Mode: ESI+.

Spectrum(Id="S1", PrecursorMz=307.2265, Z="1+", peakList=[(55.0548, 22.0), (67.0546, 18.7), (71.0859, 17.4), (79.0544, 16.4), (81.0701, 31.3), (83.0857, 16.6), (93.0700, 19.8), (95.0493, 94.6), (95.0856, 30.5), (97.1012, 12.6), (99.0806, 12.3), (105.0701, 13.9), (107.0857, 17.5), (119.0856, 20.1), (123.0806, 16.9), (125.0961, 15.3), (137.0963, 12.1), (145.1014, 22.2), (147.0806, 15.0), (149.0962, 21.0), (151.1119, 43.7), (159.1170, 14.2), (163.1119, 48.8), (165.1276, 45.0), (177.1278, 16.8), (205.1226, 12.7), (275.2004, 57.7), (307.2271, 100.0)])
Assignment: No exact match. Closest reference: FA 18:3;O2 ([M+H-H2O]+ 293.2111), shifted by +14.0157 (+CH2). That gives C19H31O3+. Most simply one more CH2 (methylated form or homolog), position undetermined. RT 326 s.
Assigned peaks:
  307.2271 C19H31O3+ precursor
  275.2004 C18H27O2+ (loss of CH4O)
  205.1226 C13H17O2+
  177.1278 C12H17O+
  165.1276 C11H17O+
  163.1119 C11H15O+
  159.1170 C12H15+
  151.1119 C10H15O+
  149.0962 C10H13O+
  147.0806 C10H11O+
  145.1014 C11H13+
  137.0963 C9H13O+
  125.0961 C8H13O+
  123.0806 C8H11O+
  119.0856 C9H11+
  107.0857 C8H11+
  105.0701 C8H9+
  99.0806 C6H11O+
  97.1012 C7H13+
  95.0856 C7H11+
  95.0493 C6H7O+
  93.0700 C7H9+
  83.0857 C6H11+
  81.0701 C6H9+
  79.0544 C6H7+
  71.0859 C5H11+
  67.0546 C5H7+
  55.0548 C4H7+

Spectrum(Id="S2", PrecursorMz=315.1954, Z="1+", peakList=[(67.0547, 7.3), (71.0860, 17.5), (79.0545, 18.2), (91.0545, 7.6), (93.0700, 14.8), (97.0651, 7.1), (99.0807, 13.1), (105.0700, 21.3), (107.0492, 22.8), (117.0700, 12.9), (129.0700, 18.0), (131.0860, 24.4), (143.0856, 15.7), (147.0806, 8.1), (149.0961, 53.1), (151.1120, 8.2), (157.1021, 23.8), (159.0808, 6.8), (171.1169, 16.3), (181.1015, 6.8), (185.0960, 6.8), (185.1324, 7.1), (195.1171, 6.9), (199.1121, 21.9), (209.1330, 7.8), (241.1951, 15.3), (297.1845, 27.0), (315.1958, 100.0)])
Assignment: Composition C20H27O3+; not identified further. Confidence 0.99. RT 326 s.
Assigned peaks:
  315.1958 C20H27O3+ precursor
  297.1845 C20H25O2+ (loss of H2O)
  241.1951 C18H25+ (loss of C2H2O3)
  209.1330 C16H17+
  199.1121 C14H15O+
  195.1171 C15H15+
  185.1324 C14H17+
  185.0960 C13H13O+
  181.1015 C14H13+
  171.1169 C13H15+
  159.0808 C11H11O+
  157.1021 C12H13+
  151.1120 C10H15O+
  149.0961 C10H13O+
  147.0806 C10H11O+
  143.0856 C11H11+
  131.0860 C10H11+
  129.0700 C10H9+
  117.0700 C9H9+
  107.0492 C7H7O+
  105.0700 C8H9+
  99.0807 C6H11O+
  97.0651 C6H9O+
  93.0700 C7H9+
  91.0545 C7H7+
  79.0545 C6H7+
  71.0860 C5H11+
  67.0547 C5H7+

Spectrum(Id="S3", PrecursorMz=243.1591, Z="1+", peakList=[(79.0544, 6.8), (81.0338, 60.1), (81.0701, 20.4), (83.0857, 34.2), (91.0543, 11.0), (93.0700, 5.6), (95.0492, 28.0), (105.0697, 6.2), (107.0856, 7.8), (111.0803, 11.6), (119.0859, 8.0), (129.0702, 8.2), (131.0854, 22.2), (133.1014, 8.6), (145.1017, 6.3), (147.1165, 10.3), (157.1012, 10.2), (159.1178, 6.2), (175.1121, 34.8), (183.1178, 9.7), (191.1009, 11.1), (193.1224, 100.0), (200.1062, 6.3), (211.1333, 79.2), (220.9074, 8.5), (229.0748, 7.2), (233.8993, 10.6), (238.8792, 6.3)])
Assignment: Likely formula C13H22O4 ([M+H]+, ion C13H23O4+). Confidence 0.92. RT 327 s.
Assigned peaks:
  211.1333 C12H19O3+ (loss of CH4O)
  193.1224 C12H17O2+ (loss of CH6O2)
  175.1121 C12H15O+ (loss of CH8O3)
  159.1178 C12H15+ (loss of CH8O4)
  157.1012 C12H13+ (loss of CH10O4)
  147.1165 C11H15+ (loss of C2H8O4)
  145.1017 C11H13+ (loss of C2H10O4)
  133.1014 C10H13+
  131.0854 C10H11+
  129.0702 C10H9+
  119.0859 C9H11+
  111.0803 C7H11O+
  107.0856 C8H11+
  105.0697 C8H9+
  95.0492 C6H7O+
  93.0700 C7H9+
  91.0543 C7H7+
  83.0857 C6H11+
  81.0701 C6H9+
  81.0338 C5H5O+
  79.0544 C6H7+

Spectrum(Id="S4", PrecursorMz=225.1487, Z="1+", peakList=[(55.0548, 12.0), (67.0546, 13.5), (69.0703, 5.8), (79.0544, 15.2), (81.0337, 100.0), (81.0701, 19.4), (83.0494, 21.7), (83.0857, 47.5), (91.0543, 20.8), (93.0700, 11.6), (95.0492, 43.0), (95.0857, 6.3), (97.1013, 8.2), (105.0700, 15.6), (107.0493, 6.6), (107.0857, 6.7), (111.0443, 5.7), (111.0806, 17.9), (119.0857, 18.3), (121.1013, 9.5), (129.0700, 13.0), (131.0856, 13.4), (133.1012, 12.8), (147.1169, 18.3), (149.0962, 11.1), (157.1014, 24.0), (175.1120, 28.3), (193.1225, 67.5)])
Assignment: Likely formula C13H20O3 ([M+H]+, ion C13H21O3+). Confidence 0.98. RT 327 s.
Chance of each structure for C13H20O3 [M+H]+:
  methyl 8-(furan-2-yl)octanoate, COC(=O)CCCCCCCc1ccco1, p=0.27
  none of these, p=0.73
Assigned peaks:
  193.1225 C12H17O2+ (loss of CH4O)
  175.1120 C12H15O+ (loss of CH6O2)
  157.1014 C12H13+ (loss of CH8O3)
  149.0962 C10H13O+ (loss of C3H8O2)
  147.1169 C11H15+ (loss of C2H6O3)
  133.1012 C10H13+ (loss of C3H8O3)
  131.0856 C10H11+ (loss of C3H10O3)
  129.0700 C10H9+ (loss of C3H12O3)
  121.1013 C9H13+
  119.0857 C9H11+
  111.0806 C7H11O+
  111.0443 C6H7O2+
  107.0857 C8H11+
  107.0493 C7H7O+
  105.0700 C8H9+
  97.1013 C7H13+
  95.0857 C7H11+
  95.0492 C6H7O+
  93.0700 C7H9+
  91.0543 C7H7+
  83.0857 C6H11+
  83.0494 C5H7O+
  81.0701 C6H9+
  81.0337 C5H5O+
  79.0544 C6H7+
  69.0703 C5H9+
  67.0546 C5H7+
  55.0548 C4H7+

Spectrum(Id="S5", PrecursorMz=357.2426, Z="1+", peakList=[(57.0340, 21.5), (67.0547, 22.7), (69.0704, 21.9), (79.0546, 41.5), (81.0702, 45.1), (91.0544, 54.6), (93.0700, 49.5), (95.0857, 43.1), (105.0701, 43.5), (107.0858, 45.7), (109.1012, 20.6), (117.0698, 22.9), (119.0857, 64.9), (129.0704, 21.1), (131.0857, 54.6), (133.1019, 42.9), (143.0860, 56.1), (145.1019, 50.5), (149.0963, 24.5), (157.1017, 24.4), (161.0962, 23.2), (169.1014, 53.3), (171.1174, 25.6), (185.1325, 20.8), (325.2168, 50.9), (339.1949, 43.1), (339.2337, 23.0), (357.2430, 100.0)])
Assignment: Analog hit: dydrogesterone | CC(=O)C1CCC2C3C=CC4=CC(=O)CCC4(C)C3CCC12C | [M+H]+ | delta +44.0262 | +C2H4O. That gives C23H32O3 ([M+H]+). The scaffold is a hypothesis. RT 328 s.
Assigned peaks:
  357.2430 C23H33O3+ precursor
  185.1325 C14H17+
  171.1174 C13H15+
  169.1014 C13H13+
  161.0962 C11H13O+
  157.1017 C12H13+
  149.0963 C10H13O+
  145.1019 C11H13+
  143.0860 C11H11+
  133.1019 C10H13+
  131.0857 C10H11+
  129.0704 C10H9+
  119.0857 C9H11+
  117.0698 C9H9+
  109.1012 C8H13+
  107.0858 C8H11+
  105.0701 C8H9+
  95.0857 C7H11+
  93.0700 C7H9+
  91.0544 C7H7+
  81.0702 C6H9+
  79.0546 C6H7+
  67.0547 C5H7+

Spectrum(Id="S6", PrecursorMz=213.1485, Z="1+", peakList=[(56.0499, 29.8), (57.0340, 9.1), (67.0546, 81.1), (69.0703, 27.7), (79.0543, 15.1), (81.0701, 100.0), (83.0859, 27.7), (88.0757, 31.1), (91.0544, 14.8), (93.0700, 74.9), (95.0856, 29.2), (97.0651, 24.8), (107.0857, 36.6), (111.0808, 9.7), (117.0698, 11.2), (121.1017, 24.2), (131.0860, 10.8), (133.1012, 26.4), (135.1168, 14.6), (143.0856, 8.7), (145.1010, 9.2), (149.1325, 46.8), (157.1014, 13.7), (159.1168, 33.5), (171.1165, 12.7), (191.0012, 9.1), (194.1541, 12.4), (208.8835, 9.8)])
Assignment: Composition C12H21O3+; not identified further. Confidence 1.00. RT 342 s.
Assigned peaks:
  159.1168 C12H15+ (loss of 3 H2O)
  149.1325 C11H17+ (loss of CH2O2 + H2O)
  145.1010 C11H13+ (loss of CH8O3)
  143.0856 C11H11+ (loss of CH10O3)
  135.1168 C10H15+ (loss of C2H6O3)
  133.1012 C10H13+ (loss of C2H8O3)
  131.0860 C10H11+ (loss of C2H10O3)
  121.1017 C9H13+ (loss of C3H8O3)
  117.0698 C9H9+ (loss of C3H12O3)
  111.0808 C7H11O+
  107.0857 C8H11+
  97.0651 C6H9O+
  95.0856 C7H11+
  93.0700 C7H9+
  91.0544 C7H7+
  83.0859 C6H11+
  81.0701 C6H9+
  79.0543 C6H7+
  69.0703 C5H9+
  67.0546 C5H7+
  57.0340 C3H5O+

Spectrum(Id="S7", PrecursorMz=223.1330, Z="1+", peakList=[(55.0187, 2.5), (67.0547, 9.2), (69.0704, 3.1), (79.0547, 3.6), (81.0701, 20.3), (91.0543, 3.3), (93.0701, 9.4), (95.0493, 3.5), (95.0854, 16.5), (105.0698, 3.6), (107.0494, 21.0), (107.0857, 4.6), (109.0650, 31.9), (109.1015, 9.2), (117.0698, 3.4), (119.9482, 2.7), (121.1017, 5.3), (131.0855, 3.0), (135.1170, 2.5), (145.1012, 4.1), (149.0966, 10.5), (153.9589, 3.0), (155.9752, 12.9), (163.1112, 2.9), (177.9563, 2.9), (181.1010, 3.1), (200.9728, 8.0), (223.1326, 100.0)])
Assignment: Composition C13H19O3+; not identified further. Confidence 1.00. RT 342 s.
Assigned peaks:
  223.1326 C13H19O3+ precursor
  163.1112 C11H15O+ (loss of C2H4O2)
  149.0966 C10H13O+ (loss of C3H6O2)
  145.1012 C11H13+ (loss of C2H6O3)
  135.1170 C10H15+ (loss of C3H4O3)
  131.0855 C10H11+ (loss of C3H8O3)
  121.1017 C9H13+
  117.0698 C9H9+
  109.1015 C8H13+
  109.0650 C7H9O+
  107.0857 C8H11+
  107.0494 C7H7O+
  105.0698 C8H9+
  95.0854 C7H11+
  95.0493 C6H7O+
  93.0701 C7H9+
  91.0543 C7H7+
  81.0701 C6H9+
  79.0547 C6H7+
  69.0704 C5H9+
  67.0547 C5H7+
  55.0187 C3H3O+

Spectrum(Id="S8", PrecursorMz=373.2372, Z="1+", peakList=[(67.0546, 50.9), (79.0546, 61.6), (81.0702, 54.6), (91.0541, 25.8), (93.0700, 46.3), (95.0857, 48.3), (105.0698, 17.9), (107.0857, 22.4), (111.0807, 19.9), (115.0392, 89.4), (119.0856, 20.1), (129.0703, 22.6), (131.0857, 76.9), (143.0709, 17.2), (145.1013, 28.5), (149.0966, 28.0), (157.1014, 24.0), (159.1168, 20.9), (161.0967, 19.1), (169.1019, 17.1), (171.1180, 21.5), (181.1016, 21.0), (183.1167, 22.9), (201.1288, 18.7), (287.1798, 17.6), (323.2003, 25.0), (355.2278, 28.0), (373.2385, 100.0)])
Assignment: Composition C23H33O4+; not identified further. Confidence 1.00. RT 344 s.
Assigned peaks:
  373.2385 C23H33O4+ precursor
  355.2278 C23H31O3+ (loss of H2O)
  323.2003 C22H27O2+ (loss of CH6O2)
  287.1798 C22H23+ (loss of CH10O4)
  183.1167 C14H15+
  181.1016 C14H13+
  171.1180 C13H15+
  169.1019 C13H13+
  161.0967 C11H13O+
  159.1168 C12H15+
  157.1014 C12H13+
  149.0966 C10H13O+
  145.1013 C11H13+
  143.0709 C7H11O3+
  131.0857 C10H11+
  129.0703 C10H9+
  119.0856 C9H11+
  115.0392 C5H7O3+
  111.0807 C7H11O+
  107.0857 C8H11+
  105.0698 C8H9+
  95.0857 C7H11+
  93.0700 C7H9+
  91.0541 C7H7+
  81.0702 C6H9+
  79.0546 C6H7+
  67.0546 C5H7+

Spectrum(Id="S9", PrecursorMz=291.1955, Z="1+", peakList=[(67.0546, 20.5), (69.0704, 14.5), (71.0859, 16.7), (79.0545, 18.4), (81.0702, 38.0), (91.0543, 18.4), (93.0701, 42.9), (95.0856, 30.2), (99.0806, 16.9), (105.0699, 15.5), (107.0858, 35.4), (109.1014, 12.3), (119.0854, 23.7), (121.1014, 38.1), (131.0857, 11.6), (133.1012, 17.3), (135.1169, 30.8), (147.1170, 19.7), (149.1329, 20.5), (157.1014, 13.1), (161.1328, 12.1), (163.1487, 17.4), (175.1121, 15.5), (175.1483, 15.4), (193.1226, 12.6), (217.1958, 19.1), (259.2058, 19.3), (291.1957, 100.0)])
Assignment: Level 3: related to FA 18:4, with +O -H2 (+13.9793 Da). That gives C18H26O3 ([M+H]+). Suggests CH2 oxidized to a carbonyl. The link is tentative. RT 346 s.
Assigned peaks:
  291.1957 C18H27O3+ precursor
  175.1483 C13H19+
  175.1121 C12H15O+
  163.1487 C12H19+
  161.1328 C12H17+
  157.1014 C12H13+
  149.1329 C11H17+
  147.1170 C11H15+
  135.1169 C10H15+
  133.1012 C10H13+
  131.0857 C10H11+
  121.1014 C9H13+
  119.0854 C9H11+
  109.1014 C8H13+
  107.0858 C8H11+
  105.0699 C8H9+
  99.0806 C6H11O+
  95.0856 C7H11+
  93.0701 C7H9+
  91.0543 C7H7+
  81.0702 C6H9+
  79.0545 C6H7+
  71.0859 C5H11+
  69.0704 C5H9+
  67.0546 C5H7+

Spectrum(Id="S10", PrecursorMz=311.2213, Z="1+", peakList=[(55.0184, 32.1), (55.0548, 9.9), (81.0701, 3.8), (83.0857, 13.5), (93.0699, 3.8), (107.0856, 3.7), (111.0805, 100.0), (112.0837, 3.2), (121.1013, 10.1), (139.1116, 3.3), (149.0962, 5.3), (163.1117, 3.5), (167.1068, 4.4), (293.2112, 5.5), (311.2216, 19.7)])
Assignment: Composition C18H31O4+; not identified further. Confidence 0.99. RT 347 s.
Assigned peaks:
  311.2216 C18H31O4+ precursor
  293.2112 C18H29O3+ (loss of H2O)
  167.1068 C10H15O2+
  149.0962 C10H13O+
  121.1013 C9H13+
  111.0805 C7H11O+
  83.0857 C6H11+
  55.0548 C4H7+
  55.0184 C3H3O+

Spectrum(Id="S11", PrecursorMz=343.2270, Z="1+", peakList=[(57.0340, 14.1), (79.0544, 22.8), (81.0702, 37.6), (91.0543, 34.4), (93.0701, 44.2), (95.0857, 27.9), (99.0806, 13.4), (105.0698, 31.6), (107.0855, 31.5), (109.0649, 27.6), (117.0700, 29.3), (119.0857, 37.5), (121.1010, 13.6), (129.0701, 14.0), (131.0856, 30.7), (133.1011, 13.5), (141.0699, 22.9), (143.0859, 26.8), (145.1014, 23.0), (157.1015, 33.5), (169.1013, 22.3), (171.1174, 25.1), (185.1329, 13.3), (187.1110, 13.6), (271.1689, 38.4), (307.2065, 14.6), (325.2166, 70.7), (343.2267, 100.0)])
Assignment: Composition C22H31O3+; not identified further. Confidence 1.00. RT 347 s.
Assigned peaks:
  343.2267 C22H31O3+ precursor
  325.2166 C22H29O2+ (loss of H2O)
  307.2065 C22H27O+ (loss of 2 H2O)
  271.1689 C18H23O2+ (loss of C4H8O)
  187.1110 C13H15O+
  185.1329 C14H17+
  171.1174 C13H15+
  169.1013 C13H13+
  157.1015 C12H13+
  145.1014 C11H13+
  143.0859 C11H11+
  141.0699 C11H9+
  133.1011 C10H13+
  131.0856 C10H11+
  129.0701 C10H9+
  121.1010 C9H13+
  119.0857 C9H11+
  117.0700 C9H9+
  109.0649 C7H9O+
  107.0855 C8H11+
  105.0698 C8H9+
  99.0806 C6H11O+
  95.0857 C7H11+
  93.0701 C7H9+
  91.0543 C7H7+
  81.0702 C6H9+
  79.0544 C6H7+
  57.0340 C3H5O+

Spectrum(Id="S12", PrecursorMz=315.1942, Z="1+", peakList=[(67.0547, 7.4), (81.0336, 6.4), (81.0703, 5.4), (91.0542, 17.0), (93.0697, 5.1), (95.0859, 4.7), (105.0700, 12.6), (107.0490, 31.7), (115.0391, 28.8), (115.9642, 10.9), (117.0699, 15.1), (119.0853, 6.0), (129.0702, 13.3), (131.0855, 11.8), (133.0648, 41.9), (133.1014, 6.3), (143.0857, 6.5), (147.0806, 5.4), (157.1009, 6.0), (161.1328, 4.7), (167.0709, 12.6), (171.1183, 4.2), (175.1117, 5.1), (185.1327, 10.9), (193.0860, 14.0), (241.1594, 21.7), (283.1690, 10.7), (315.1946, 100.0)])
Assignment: Composition C20H27O3+; not identified further. Confidence 0.96. RT 368 s.
Assigned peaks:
  315.1946 C20H27O3+ precursor
  283.1690 C19H23O2+ (loss of CH4O)
  241.1594 C17H21O+ (loss of C3H6O2)
  193.0860 C11H13O3+
  185.1327 C14H17+
  175.1117 C12H15O+
  167.0709 C9H11O3+
  161.1328 C12H17+
  157.1009 C12H13+
  147.0806 C10H11O+
  143.0857 C11H11+
  133.1014 C10H13+
  133.0648 C9H9O+
  131.0855 C10H11+
  129.0702 C10H9+
  119.0853 C9H11+
  117.0699 C9H9+
  115.0391 C5H7O3+
  107.0490 C7H7O+
  105.0700 C8H9+
  95.0859 C7H11+
  93.0697 C7H9+
  91.0542 C7H7+
  81.0703 C6H9+
  81.0336 C5H5O+
  67.0547 C5H7+

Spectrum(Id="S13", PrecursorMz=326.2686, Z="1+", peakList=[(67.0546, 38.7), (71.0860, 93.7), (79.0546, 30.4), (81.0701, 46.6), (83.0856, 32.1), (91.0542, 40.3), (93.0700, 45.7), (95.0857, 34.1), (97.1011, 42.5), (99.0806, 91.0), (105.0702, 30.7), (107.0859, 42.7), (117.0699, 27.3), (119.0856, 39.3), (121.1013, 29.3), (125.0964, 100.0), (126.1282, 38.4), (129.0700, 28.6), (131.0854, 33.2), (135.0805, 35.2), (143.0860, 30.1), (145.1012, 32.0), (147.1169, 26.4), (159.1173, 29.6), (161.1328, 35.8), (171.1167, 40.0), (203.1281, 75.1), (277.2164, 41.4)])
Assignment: Composition C19H36NO3+; not identified further. Class: Fatty Acyls. Confidence 0.99. RT 375 s.
Assigned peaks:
  277.2164 C18H29O2+ (loss of CH7NO)
  171.1167 C13H15+
  161.1328 C12H17+
  159.1173 C12H15+
  147.1169 C11H15+
  145.1012 C11H13+
  143.0860 C11H11+
  135.0805 C9H11O+
  131.0854 C10H11+
  129.0700 C10H9+
  125.0964 C8H13O+
  121.1013 C9H13+
  119.0856 C9H11+
  117.0699 C9H9+
  107.0859 C8H11+
  105.0702 C8H9+
  99.0806 C6H11O+
  97.1011 C7H13+
  95.0857 C7H11+
  93.0700 C7H9+
  91.0542 C7H7+
  83.0856 C6H11+
  81.0701 C6H9+
  79.0546 C6H7+
  71.0860 C5H11+
  67.0546 C5H7+

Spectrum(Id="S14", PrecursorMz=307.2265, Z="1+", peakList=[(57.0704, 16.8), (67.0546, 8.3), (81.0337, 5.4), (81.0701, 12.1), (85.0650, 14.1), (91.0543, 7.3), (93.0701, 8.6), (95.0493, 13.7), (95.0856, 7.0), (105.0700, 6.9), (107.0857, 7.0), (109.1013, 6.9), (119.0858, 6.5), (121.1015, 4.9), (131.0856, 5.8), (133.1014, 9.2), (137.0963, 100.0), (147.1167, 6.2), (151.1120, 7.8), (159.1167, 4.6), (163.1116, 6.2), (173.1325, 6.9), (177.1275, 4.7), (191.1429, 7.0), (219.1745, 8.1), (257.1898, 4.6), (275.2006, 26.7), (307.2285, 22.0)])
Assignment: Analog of FA 18:4 ethyl ester; mass difference +1.9793, +O -CH2. Ion C19H31O3+, neutral C19H30O3. The scaffold is a hypothesis. RT 377 s.
Assigned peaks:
  307.2285 C19H31O3+ precursor
  219.1745 C15H23O+ (loss of C4H8O2)
  177.1275 C12H17O+
  173.1325 C13H17+
  163.1116 C11H15O+
  159.1167 C12H15+
  151.1120 C10H15O+
  147.1167 C11H15+
  137.0963 C9H13O+
  133.1014 C10H13+
  131.0856 C10H11+
  121.1015 C9H13+
  119.0858 C9H11+
  109.1013 C8H13+
  107.0857 C8H11+
  105.0700 C8H9+
  95.0856 C7H11+
  95.0493 C6H7O+
  93.0701 C7H9+
  91.0543 C7H7+
  85.0650 C5H9O+
  81.0701 C6H9+
  81.0337 C5H5O+
  67.0546 C5H7+
  57.0704 C4H9+

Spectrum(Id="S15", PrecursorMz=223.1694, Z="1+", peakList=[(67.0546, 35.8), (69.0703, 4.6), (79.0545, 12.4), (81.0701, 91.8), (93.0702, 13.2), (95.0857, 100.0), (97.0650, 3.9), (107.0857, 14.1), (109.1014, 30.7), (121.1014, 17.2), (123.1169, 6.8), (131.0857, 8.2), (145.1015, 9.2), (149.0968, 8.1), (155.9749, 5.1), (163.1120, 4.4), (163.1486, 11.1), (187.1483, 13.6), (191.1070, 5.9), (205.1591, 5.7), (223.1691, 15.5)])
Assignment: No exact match. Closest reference: FA 17:2;O ([M+H-H2O]+ 265.2162), shifted by -42.0470 (-C3H6). Ion formula C14H23O2+. The scaffold is a hypothesis. RT 378 s.
Assigned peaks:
  223.1691 C14H23O2+ precursor
  187.1483 C14H19+ (loss of 2 H2O)
  163.1486 C12H19+ (loss of C2H4O2)
  163.1120 C11H15O+ (loss of C3H8O)
  149.0968 C10H13O+ (loss of C4H10O)
  145.1015 C11H13+ (loss of C3H10O2)
  123.1169 C9H15+
  121.1014 C9H13+
  109.1014 C8H13+
  107.0857 C8H11+
  97.0650 C6H9O+
  95.0857 C7H11+
  93.0702 C7H9+
  81.0701 C6H9+
  79.0545 C6H7+
  69.0703 C5H9+
  67.0546 C5H7+

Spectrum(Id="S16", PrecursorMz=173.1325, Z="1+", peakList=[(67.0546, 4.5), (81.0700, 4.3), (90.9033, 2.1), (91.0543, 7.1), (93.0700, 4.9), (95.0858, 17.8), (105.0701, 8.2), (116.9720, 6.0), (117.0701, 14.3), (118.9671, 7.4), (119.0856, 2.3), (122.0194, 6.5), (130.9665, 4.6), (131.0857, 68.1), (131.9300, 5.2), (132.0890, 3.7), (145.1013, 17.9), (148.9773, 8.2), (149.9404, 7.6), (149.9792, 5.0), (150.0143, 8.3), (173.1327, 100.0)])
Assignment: Composition C13H17+; not identified further. Confidence 0.98. RT 378 s.
Assigned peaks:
  173.1327 C13H17+ precursor
  145.1013 C11H13+ (loss of C2H4)
  131.0857 C10H11+ (loss of C3H6)
  117.0701 C9H9+ (loss of C4H8)
  105.0701 C8H9+ (loss of C5H8)
  95.0858 C7H11+ (loss of C6H6)
  93.0700 C7H9+ (loss of C6H8)
  91.0543 C7H7+ (loss of C6H10)
  81.0700 C6H9+ (loss of C7H8)
  67.0546 C5H7+

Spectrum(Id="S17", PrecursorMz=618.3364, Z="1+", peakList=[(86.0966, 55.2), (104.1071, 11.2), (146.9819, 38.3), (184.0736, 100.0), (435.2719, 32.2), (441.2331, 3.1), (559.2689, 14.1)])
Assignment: Composition C28H54NNaO10P+; not identified further. Class: Glycerophospholipids. Confidence 0.95. RT 383 s.
Assigned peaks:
  435.2719 C23H40NaO6+
  146.9819 C2H5NaO4P+
  104.1071 C5H14NO+
  86.0966 C5H12N+

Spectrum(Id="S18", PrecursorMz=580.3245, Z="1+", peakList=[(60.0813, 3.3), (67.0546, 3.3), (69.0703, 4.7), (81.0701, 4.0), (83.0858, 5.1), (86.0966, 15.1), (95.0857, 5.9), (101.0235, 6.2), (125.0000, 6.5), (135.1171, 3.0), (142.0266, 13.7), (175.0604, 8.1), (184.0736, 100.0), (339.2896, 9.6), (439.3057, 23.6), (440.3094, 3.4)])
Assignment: Composition C27H51NO10P+; not identified further. Class: Glycerophospholipids. Confidence 0.99. RT 390 s.
Assigned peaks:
  439.3057 C25H43O6+
  339.2896 C21H39O3+
  184.0736 C5H15NO4P+
  175.0604 C7H11O5+
  142.0266 C2H9NO4P+
  125.0000 C2H6O4P+
  101.0235 C4H5O3+
  95.0857 C7H11+
  86.0966 C5H12N+
  83.0858 C6H11+
  81.0701 C6H9+
  69.0703 C5H9+

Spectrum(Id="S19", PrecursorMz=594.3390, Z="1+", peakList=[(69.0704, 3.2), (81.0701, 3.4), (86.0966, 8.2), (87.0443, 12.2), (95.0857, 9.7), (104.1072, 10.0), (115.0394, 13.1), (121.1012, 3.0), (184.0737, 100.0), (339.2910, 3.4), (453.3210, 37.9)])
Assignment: Composition C28H53NO10P+; not identified further. Class: Glycerophospholipids. Confidence 0.96. RT 391 s.
Assigned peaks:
  453.3210 C26H45O6+
  184.0737 C5H15NO4P+
  115.0394 C5H7O3+
  104.1072 C5H14NO+
  95.0857 C7H11+
  87.0443 C4H7O2+
  86.0966 C5H12N+

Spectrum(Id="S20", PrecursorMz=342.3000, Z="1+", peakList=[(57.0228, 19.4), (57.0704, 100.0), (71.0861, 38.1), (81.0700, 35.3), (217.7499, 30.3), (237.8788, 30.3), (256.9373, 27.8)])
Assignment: Composition C20H40NO3+; not identified further. Confidence 1.00. RT 411 s.
Assigned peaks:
  81.0700 C6H9+
  71.0861 C5H11+
  57.0704 C4H9+

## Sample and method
Organism or sample type: Mus musculus
Mass spectrometer: Q Exactive
Preparation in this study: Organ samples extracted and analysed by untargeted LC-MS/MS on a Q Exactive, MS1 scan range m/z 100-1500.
Sample: material: heart; sex: female
Dataset: ABX 3D Mouse Plates 22-28
Tags: 3DMouse
